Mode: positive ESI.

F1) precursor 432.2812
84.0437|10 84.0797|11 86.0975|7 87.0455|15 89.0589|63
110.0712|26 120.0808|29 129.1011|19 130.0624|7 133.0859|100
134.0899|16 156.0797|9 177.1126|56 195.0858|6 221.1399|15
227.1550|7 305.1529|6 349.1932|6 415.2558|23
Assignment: Composition C18H42NO10+; not identified further. Class: Organooxygen compounds. RT = 3.5 min.
Annotated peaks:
- 89.0589: C4H9O2+
- 195.0858: C7H15O6+
- 415.2558: C18H39O10+ (loss of NH3)

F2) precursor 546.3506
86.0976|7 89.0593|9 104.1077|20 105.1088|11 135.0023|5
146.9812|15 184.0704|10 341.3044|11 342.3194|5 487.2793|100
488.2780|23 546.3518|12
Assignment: Tentative: LPC 18:0 (C26H54NO7P, [M+Na]+). Belongs to lysophosphatidylcholine. RT = 7.3 min.
Annotated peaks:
- 104.1077: C5H14NO+
- 146.9812: C2H5NaO4P+
- 341.3044: C21H41O3+
- 487.2793: C23H45NaO7P+ (loss of C3H9N)
- 546.3518: C26H54NNaO7P+ precursor

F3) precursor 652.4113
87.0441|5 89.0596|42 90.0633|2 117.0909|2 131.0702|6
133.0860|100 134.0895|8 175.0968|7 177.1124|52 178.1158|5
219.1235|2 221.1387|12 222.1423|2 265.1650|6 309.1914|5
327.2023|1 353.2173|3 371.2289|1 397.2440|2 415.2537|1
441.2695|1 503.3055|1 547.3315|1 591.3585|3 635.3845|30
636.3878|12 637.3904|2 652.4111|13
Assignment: [M+NH4]+ of C28H58O15. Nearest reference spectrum HO-PEG14-OH, OCCOCCOCCOCCOCCOCCOCCOCCOCCOCCOCCOCCOCCOCCO; the fit is partial, so an isomer is as likely. RT = 3.6 min.
Annotated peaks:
- 87.0441: C4H7O2+
- 89.0596: C4H9O2+
- 117.0909: C6H13O2+
- 131.0702: C6H11O3+
- 175.0968: C8H15O4+
- 221.1387: C10H21O5+
- 353.2173: C16H33O8+
- 652.4111: C28H62NO15+ precursor

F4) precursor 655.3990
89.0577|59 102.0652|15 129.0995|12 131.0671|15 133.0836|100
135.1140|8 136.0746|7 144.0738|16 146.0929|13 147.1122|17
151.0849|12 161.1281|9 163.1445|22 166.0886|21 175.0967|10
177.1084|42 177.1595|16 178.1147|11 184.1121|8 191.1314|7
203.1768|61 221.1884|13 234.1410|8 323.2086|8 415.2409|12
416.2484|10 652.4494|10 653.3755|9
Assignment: No annotation. RT = 5.2 min

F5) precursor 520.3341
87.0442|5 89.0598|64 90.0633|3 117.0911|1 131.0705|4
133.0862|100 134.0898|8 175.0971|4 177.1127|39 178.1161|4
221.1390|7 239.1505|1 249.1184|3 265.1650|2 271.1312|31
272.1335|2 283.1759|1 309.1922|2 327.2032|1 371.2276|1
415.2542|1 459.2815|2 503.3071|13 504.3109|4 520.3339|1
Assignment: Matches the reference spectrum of undecaethylene glycol. Formula C22H46O12, ion [M+NH4]+, structure OCCOCCOCCOCCOCCOCCOCCOCCOCCOCCOCCO. Belongs to Organic oxygen compounds / Organooxygen compounds. RT = 3.4 min.
Annotated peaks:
- 87.0442: C4H7O2+
- 89.0598: C4H9O2+ (piece *CCOCCO)
- 131.0705: C6H11O3+
- 175.0971: C8H15O4+
- 221.1390: C10H21O5+ (piece *CCOCCOCCOCCOCCO)
- 503.3071: C22H47O12+ (loss of NH3)
- 520.3339: C22H50NO12+ precursor

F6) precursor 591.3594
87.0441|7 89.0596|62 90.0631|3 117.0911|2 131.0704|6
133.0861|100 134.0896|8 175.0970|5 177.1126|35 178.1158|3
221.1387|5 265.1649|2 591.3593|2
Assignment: HO-PEG13-OH, C26H54O14, [M+H]+, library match (level 2). SMILES OCCOCCOCCOCCOCCOCCOCCOCCOCCOCCOCCOCCOCCO. RT = 3.5 min.
Annotated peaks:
- 87.0441: C4H7O2+
- 89.0596: C4H9O2+ (piece *CCOCCO)
- 117.0911: C6H13O2+
- 131.0704: C6H11O3+
- 175.0970: C8H15O4+
- 221.1387: C10H21O5+ (piece *CCOCCOCCOCCOCCO)
- 265.1649: C12H25O6+ (piece *CCOCCOCCOCCOCCOCCO)
- 591.3593: C26H55O14+ precursor

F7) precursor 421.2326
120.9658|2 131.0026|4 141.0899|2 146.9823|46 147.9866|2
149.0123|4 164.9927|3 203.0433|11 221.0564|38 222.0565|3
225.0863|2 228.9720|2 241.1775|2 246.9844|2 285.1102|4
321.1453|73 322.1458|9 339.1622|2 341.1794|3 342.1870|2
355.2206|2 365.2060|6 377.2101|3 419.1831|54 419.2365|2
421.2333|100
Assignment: Ion C18H39NaO7P+, likely [M+Na]+ of C18H39O7P; structure open. Class: Organic phosphoric acids and derivatives. RT = 6.8 min.
Structure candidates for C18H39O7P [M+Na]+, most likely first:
- Tri(butoxyethyl)phosphate, CCCCOCCOP(=O)(OCCOCCCC)OCCOCCCC: 0.16
- none of these: 0.84
Annotated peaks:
- 146.9823: C2H5NaO4P+
- 285.1102: C10H22O7P+
- 321.1453: C12H27NaO6P+
- 365.2060: C15H35NaO6P+ (loss of C3H4O)
- 421.2333: C18H39NaO7P+ precursor

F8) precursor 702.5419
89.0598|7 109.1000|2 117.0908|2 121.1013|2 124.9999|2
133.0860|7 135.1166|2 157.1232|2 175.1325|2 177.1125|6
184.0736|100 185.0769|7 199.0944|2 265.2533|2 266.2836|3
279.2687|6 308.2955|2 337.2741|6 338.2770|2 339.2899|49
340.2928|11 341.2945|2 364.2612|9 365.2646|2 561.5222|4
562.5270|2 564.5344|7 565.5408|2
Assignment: Composition C39H77NO7P+; not identified further. Class: Glycerophospholipids. RT = 8.0 min.
Annotated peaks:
- 184.0736: C5H15NO4P+
- 279.2687: C19H35O+
- 337.2741: C21H37O3+
- 339.2899: C21H39O3+
- 364.2612: C18H39NO4P+
- 564.5344: C36H70NO3+

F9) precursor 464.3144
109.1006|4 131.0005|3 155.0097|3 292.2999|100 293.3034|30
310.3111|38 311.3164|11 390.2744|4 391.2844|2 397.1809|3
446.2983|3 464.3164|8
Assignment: Ion C23H47NO6P+, likely [M+H]+ of C23H46NO6P; structure open. Class: Glycerophospholipids. RT = 6.8 min.
Structure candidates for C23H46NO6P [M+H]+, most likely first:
- CCCCCC=CCC=CCCCCCCCCNCCOP(=O)(O)OCC(O)CO (in silico): 0.14
- none of these: 0.86
Annotated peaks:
- 109.1006: C8H13+
- 292.2999: C20H38N+
- 310.3111: C20H40NO+
- 464.3164: C23H47NO6P+ precursor

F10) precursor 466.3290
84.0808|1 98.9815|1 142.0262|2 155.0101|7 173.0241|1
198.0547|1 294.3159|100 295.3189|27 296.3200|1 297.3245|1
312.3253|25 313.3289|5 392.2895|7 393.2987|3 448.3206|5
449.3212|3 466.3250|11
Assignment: Ion C23H49NO6P+, likely [M+H]+ of C23H48NO6P; structure open. Class: Glycerophospholipids. RT = 7.3 min.
Structure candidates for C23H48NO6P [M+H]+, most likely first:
- CCCCCCCCC=CCCCCCCCCNCCOP(=O)(O)OCC(O)CO (in silico): 0.09
- none of these: 0.91
Annotated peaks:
- 155.0101: C3H8O5P+
- 294.3159: C20H40N+
- 312.3253: C20H42NO+
- 448.3206: C23H47NO5P+ (loss of H2O)
- 466.3250: C23H49NO6P+ precursor

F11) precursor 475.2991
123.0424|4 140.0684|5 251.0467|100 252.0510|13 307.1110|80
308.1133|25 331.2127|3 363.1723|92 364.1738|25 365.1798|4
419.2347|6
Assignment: Ion C28H44O4P+, likely [M+H]+ of C28H43O4P; structure open. Class: Organic phosphoric acids and derivatives. RT = 7.9 min.
Structure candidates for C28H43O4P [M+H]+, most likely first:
- bis(2,4-ditert-butylphenyl) hydrogen phosphate, CC(C)(C)c1ccc(OP(=O)(O)Oc2ccc(C(C)(C)C)cc2C(C)(C)C)c(C(C)(C)C)c1: 0.30
- bis(2,6-ditert-butylphenyl) hydrogen phosphate, CC(C)(C)c1cccc(C(C)(C)C)c1OP(=O)(O)Oc1c(C(C)(C)C)cccc1C(C)(C)C: 0.07
- CC(C)(C)CC(C)(C)c1ccc(OP(=O)(O)Oc2ccc(C(C)(C)CC(C)(C)C)cc2)cc1: 0.04
- bis(3,5-ditert-butylphenyl) hydrogen phosphate, CC(C)(C)c1cc(OP(=O)(O)Oc2cc(C(C)(C)C)cc(C(C)(C)C)c2)cc(C(C)(C)C)c1: 0.03
- none of these: 0.56
Annotated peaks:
- 251.0467: C12H12O4P+
- 307.1110: C16H20O4P+
- 363.1723: C20H28O4P+
- 419.2347: C24H36O4P+ (loss of C4H8)

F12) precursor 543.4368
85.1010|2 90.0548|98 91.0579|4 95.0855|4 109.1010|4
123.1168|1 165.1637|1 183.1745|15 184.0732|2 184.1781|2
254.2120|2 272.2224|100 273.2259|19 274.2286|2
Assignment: Composition C30H59N2O6+; not identified further. Class: Carboxylic acids and derivatives. RT = 6.4 min.
Annotated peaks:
- 90.0548: C3H8NO2+
- 183.1745: C12H23O+
- 272.2224: C15H30NO3+

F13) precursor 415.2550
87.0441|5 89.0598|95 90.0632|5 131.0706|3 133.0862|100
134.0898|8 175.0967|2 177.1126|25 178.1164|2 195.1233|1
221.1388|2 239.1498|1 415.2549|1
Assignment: C18H38O10, seen as [M+H]+. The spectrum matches Nonaethylene glycol, OCCOCCOCCOCCOCCOCCOCCOCCOCCO (MSI level 2). Belongs to Organooxygen compounds. RT = 3.1 min.
Annotated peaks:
- 87.0441: C4H7O2+
- 89.0598: C4H9O2+ (piece *CCOCCO)
- 131.0706: C6H11O3+
- 175.0967: C8H15O4+
- 195.1233: C8H19O5+ (piece *OCCOCCOCCOCCO)
- 221.1388: C10H21O5+ (piece *CCOCCOCCOCCOCCO)
- 239.1498: C10H23O6+ (piece *OCCOCCOCCOCCOCCO)
- 415.2549: C18H39O10+ precursor

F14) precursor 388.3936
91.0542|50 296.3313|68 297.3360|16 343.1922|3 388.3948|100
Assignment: N-Benzyldimethylstearyl ammonium, CCCCCCCCCCCCCCCCCC[N+](C)(C)Cc1ccccc1 or a close isomer (C27H50N, [M]+). Class: Benzene and substituted derivatives. RT = 7.9 min.
Structure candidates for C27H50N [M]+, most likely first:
- N-Benzyldimethylstearyl ammonium, CCCCCCCCCCCCCCCCCC[N+](C)(C)Cc1ccccc1: 0.96
- none of these: 0.04
Annotated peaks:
- 91.0542: C7H7+
- 296.3313: C20H42N+ (loss of C7H8)
- 388.3948: C27H50N+ precursor

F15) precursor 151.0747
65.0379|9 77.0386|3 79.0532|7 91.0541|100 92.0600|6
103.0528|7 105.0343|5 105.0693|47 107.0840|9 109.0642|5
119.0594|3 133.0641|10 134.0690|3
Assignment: Ion C9H11O2+, likely [M+H]+ of C9H10O2; structure open. Class: Benzene and substituted derivatives. RT = 4.5 min.
Structure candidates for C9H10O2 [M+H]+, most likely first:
- 3,5-dimethylbenzoic acid, Cc1cc(C)cc(C(=O)O)c1: 0.12
- 3,4-Dimethylbenzoic acid, Cc1ccc(C(=O)O)cc1C: 0.05
- 2,4-dimethylbenzoic acid, Cc1ccc(C(=O)O)c(C)c1: 0.04
- none of these: 0.79
Annotated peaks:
- 65.0379: C5H5+ (loss of C4H6O2)
- 91.0541: C7H7+ (loss of C2H4O2)
- 105.0343: C7H5O+ (loss of C2H6O)
- 105.0693: C8H9+ (loss of CH2O2)
- 109.0642: C7H9O+ (loss of C2H2O)
- 133.0641: C9H9O+ (loss of H2O)

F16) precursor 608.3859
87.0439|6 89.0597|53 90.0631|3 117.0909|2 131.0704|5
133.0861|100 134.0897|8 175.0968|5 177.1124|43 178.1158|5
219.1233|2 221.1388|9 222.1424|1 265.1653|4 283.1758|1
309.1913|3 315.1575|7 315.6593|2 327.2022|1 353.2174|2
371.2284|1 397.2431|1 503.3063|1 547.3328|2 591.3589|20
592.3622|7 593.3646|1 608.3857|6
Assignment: C26H54O14, seen as [M+NH4]+. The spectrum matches HO-PEG13-OH, OCCOCCOCCOCCOCCOCCOCCOCCOCCOCCOCCOCCOCCO (MSI level 2). RT = 3.5 min.
Annotated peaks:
- 87.0439: C4H7O2+
- 89.0597: C4H9O2+ (piece *CCOCCO)
- 117.0909: C6H13O2+
- 219.1233: C10H19O5+
- 221.1388: C10H21O5+ (piece *CCOCCOCCOCCOCCO)
- 265.1653: C12H25O6+ (piece *CCOCCOCCOCCOCCOCCO)
- 309.1913: C14H29O7+ (piece *CCOCCOCCOCCOCCOCCOCCO)
- 608.3857: C26H58NO14+ precursor

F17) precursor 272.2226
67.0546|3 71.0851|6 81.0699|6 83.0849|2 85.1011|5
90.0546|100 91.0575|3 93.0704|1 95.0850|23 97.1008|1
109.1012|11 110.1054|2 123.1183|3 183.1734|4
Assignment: Composition C15H30NO3+; not identified further. Class: Carboxylic acids and derivatives. RT = 6.3 min.
Annotated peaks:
- 71.0851: C5H11+
- 81.0699: C6H9+
- 85.1011: C6H13+
- 90.0546: C3H8NO2+
- 95.0850: C7H11+
- 109.1012: C8H13+

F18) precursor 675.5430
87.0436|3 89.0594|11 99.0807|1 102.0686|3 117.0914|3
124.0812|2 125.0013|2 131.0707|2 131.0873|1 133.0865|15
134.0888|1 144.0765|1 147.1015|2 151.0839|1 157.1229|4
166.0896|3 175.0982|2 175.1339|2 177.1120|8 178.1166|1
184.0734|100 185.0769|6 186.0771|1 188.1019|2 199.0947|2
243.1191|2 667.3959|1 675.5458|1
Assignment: Lipid: SM 32:1;O2 (C37H75N2O6P, [M+H]+). RT = 7.6 min.
Annotated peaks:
- 184.0734: C5H15NO4P+
- 675.5458: C37H76N2O6P+ precursor

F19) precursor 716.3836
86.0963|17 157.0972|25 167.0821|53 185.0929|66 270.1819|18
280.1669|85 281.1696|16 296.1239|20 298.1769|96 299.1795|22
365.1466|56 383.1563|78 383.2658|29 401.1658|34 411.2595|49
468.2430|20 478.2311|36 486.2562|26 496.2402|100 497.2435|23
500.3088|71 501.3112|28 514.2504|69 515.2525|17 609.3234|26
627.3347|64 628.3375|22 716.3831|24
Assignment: Ion C31H54N7O12+, likely [M+H]+ of C31H53N7O12; structure open. Class: Polypeptides. RT = 3.3 min.
Annotated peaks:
- 86.0963: C5H12N+
- 157.0972: C7H13N2O2+
- 167.0821: C8H11N2O2+
- 185.0929: C8H13N2O3+
- 270.1819: C13H24N3O3+
- 296.1239: C13H18N3O5+
- 365.1466: C16H21N4O6+
- 514.2504: C22H36N5O9+
- 609.3234: C28H45N6O9+
- 627.3347: C28H47N6O10+ (loss of C3H7NO2)
- 716.3831: C31H54N7O12+ precursor

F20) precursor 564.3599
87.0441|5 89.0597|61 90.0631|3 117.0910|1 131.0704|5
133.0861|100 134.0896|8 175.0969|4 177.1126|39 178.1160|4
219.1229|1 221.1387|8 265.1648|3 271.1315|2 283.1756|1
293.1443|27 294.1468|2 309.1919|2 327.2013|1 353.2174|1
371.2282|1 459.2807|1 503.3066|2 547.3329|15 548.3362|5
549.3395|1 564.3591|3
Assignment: Level 2: dodecaethylene glycol | C24H50O13 | [M+NH4]+ | OCCOCCOCCOCCOCCOCCOCCOCCOCCOCCOCCOCCO. Compound class: Organic oxygen compounds / Organooxygen compounds. RT = 3.5 min.
Annotated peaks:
- 87.0441: C4H7O2+
- 89.0597: C4H9O2+ (piece *CCOCCO)
- 117.0910: C6H13O2+
- 131.0704: C6H11O3+
- 175.0969: C8H15O4+
- 221.1387: C10H21O5+ (piece *CCOCCOCCOCCOCCO)
- 265.1648: C12H25O6+ (piece *CCOCCOCCOCCOCCOCCO)
- 309.1919: C14H29O7+ (piece *CCOCCOCCOCCOCCOCCOCCO)
- 503.3066: C22H47O12+ (piece *OCCOCCOCCOCCOCCOCCOCCOCCOCCOCCOCCO)
- 547.3329: C24H51O13+ (loss of NH3)
- 564.3591: C24H54NO13+ precursor

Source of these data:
Organism: Homo sapiens
Instrument: maXis
Treatment: after tooth brushing
Material: saliva
Extract: methanol
Time: time point 2
Project: SEED - Saliva Metabolomics
Tags: SEED, Saliva
